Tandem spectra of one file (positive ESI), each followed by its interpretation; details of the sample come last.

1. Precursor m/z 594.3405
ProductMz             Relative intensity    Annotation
152.0714              12                    C8H10NO2+
198.0779              22                    C9H12NO4+
220.0605              128
221.0641              9
321.2623              9
339.2736              11
530.2957              10
536.3340              17                    C31H47NNaO5+ loss of C2H2O2
537.3465              12
574.2716              16
575.2815              8
576.3303              17                    C33H47NNaO6+ loss of H2O
592.2926              25
594.3403              1000                  C33H49NNaO7+ (precursor)
-> [M+Na]+ of C33H49NO7. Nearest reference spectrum Ldopa-udca, C12(C)CCC3C(C(O)CC4CC(O)CCC43C)C1CCC2C(C)CCC(=O)NC(Cc1ccc(O)c(O)c1)C(=O)O; the fit is partial, so an isomer is as likely. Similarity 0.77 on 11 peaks. Eluted at 284 s.

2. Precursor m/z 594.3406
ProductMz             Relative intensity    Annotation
152.0728              16                    C8H10NO2+
181.0506              15                    C9H9O4+
198.0788              60                    C9H12NO4+
201.1634              13
215.1813              15                    C16H23+
220.0601              170
221.0650              17
339.2682              20
530.2945              15
536.3362              24
548.3065              25
574.2831              20
592.2958              48
594.3402              1000                  C33H49NNaO7+ (precursor)
-> Level 3: C33H49NO7 | [M+Na]+ | Ldopa-udca or isomer | CC(CCC(=O)NC(Cc1ccc(O)c(O)c1)C(=O)O)C1CCC2C3C(O)CC4CC(O)CCC4(C)C3CCC12C. Eluted at 285 s.

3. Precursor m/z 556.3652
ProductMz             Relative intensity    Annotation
149.1319              380                   C11H17+
152.0719              630                   C8H10NO2+
165.0560              544                   C9H9O3+
175.1503              373                   C13H19+
177.1326              232
181.0527              297
182.0831              315                   C9H12NO3+
198.0782              1000                  C9H12NO4+
201.1695              317
215.1834              327
321.2627              239
339.2690              695
520.3423              805                   C33H46NO4+ loss of 2 H2O
521.3535              444
-> Ion C33H50NO6+, likely [M+H]+ of C33H49NO6; structure open. Likely class: Steroids and steroid derivatives. Eluted at 290 s.

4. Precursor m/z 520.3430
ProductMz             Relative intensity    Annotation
133.1024              230                   C10H13+
136.0757              952                   C8H10NO+
137.0811              183
145.0997              192
147.1179              223                   C11H15+
161.1340              247                   C12H17+
165.0549              709                   C9H9O3+
175.1476              221                   C13H19+
177.1286              187                   C12H17O+
182.0833              1000                  C9H12NO3+
201.1657              306                   C15H21+
213.1651              232                   C16H21+
215.1833              236
339.2678              356
-> Ion formula C33H46NO4+; adduct and structure open. Eluted at 299 s.

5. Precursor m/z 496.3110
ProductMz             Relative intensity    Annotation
95.0852               231                   C7H11+
122.0280              961                   C3H8NO2S+
149.1346              294                   C11H17+
159.1189              300                   C12H15+
161.1325              344                   C12H17+
163.1496              335                   C12H19+
175.1514              300                   C10H23S+
201.1656              528                   C15H21+
204.0688              365
215.1814              353                   C16H23+
321.2604              708
339.2693              1000
340.2716              296
460.2913              480                   C27H42NO3S+ loss of 2 H2O
-> Cys-UDCA, C27H45NO5S, [M+H]+, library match (level 2). SMILES CC(CCC(=O)NC(CS)C(=O)O)C1CCC2C3C(O)CC4CC(O)CCC4(C)C3CCC12C Alternative with the same formula: Cys-HDCA (CC(CCC(=O)NC(CS)C(=O)O)C1CCC2C3CC(O)C4CC(O)CCC4(C)C3CCC12C). Eluted at 304 s.

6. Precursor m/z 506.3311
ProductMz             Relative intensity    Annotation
104.0528              268                   C4H10NS+
133.0321              333                   C5H9O2S+
133.1022              85                    C10H13+
150.0597              1000                  C5H12NO2S+
159.1189              102                   C12H15+
161.1351              95
175.1502              113                   C13H19+
201.1658              151                   C15H21+
213.1666              124
215.1825              110
239.1816              86
321.2611              244
339.2715              313
488.3200              135                   C29H46NO3S+ loss of H2O
-> Ion formula C29H48NO4S+; adduct and structure open. Eluted at 318 s.

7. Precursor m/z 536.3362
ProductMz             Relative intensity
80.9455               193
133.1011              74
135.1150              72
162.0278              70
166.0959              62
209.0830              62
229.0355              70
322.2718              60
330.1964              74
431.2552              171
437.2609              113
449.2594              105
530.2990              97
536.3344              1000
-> Unassigned. Eluted at 328 s.

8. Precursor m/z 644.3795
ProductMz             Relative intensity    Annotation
147.1177              62                    C11H15+
161.1329              85                    C12H17+
177.1284              81                    C12H17O+
201.1673              68
224.0946              757                   C11H14NO4+
225.0991              103
270.0998              1000                  C12H16NO6+
271.1023              154
321.2593              165                   C24H33+
339.2707              255
340.2757              70
352.1458              61
608.3603              186                   C36H50NO7+ loss of 2 H2O
609.3569              68
-> Ion C36H54NO9+; neutral C36H53NO9, RDBE 11; structure open. Eluted at 328 s.

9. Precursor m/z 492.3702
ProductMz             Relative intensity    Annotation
118.0874              1000                  C5H12NO2+
119.0875              494                   C9H11+
133.1022              255                   C10H13+
147.1165              381                   C11H15+
161.1352              307                   C12H17+
175.1502              324                   C13H19+
177.1288              414                   C12H17O+
201.1644              326                   C15H21+
215.1841              317
225.1649              270                   C17H21+
239.1803              267                   C18H23+
321.2620              887                   C17H37O5+
339.2718              865
456.3493              988                   C29H46NO3+ loss of 2 H2O
-> Neutral formula C29H49NO5 ([M+H]+); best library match Val-UDCA, SMILES C12C(O)CC3CC(O)CCC3(C)C1CCC1(C)C(C(C)CCC(=O)NC(C(=O)O)C(C)C)CCC21. Could also be Val-HDCA (CC(C)C(NC(=O)CCC(C)C1CCC2C3CC(O)C4CC(O)CCC4(C)C3CCC12C)C(=O)O). Eluted at 360 s.

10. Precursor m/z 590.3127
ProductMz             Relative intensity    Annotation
182.0452              24
216.0329              332
217.0364              29
218.0307              22
472.2861              55
473.2883              23
544.2725              11
572.3002              50                    C30H47NNaO6S+ loss of H2O
573.3044              14
590.3137              1000                  C30H49NNaO7S+ (precursor)
-> Ion C30H49NNaO7S+, likely [M+Na]+ of C30H49NO7S; structure open. Eluted at 364 s.

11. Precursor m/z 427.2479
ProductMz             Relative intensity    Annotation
83.0840               61
90.9761               39
109.1018              74                    C8H13+
110.1048              85
167.1055              490                   C8H16NaO2+
171.0073              60
184.8911              44
189.0187              228
301.1424              182
302.1470              71
315.1236              513                   C16H20NaO5+
316.1278              105
425.3834              44
427.2461              1000                  C24H36NaO5+ (precursor)
-> Ion C24H36NaO5+, likely [M+Na]+ of C24H36O5; structure open. Eluted at 413 s.
Chance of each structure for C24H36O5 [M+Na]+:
  CCCCC(CC)COC(=O)c1ccccc1C(=O)OCC(CC)CCC(C)=O (in silico), p=8%
  2-O-octanoyl 1-O-octyl benzene-1,2-dicarboxylate, CCCCCCCCOC(=O)c1ccccc1C(=O)OC(=O)CCCCCCC, p=5%
  not listed, p=87%

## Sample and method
Acquired on: maXis
Study design: Synthetic mixtures of conjugated bile acids were made by coupling bile acids with amino acids and analysed by LC-MS/MS to build reference spectra. These standards support reverse metabolomics searches of public data. There are no biological groups to compare.
This injection: method: maXis Q-ToF LC-MS/MS; material: synthetic conjugated bile acid mixture (bile acids CA, CDCA, DCA, HDCA, UDCA, muricholic acids with amino acids); run type: standard
Dataset: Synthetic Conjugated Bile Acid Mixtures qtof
Tags: bile acids, synthesis, standards
Accession: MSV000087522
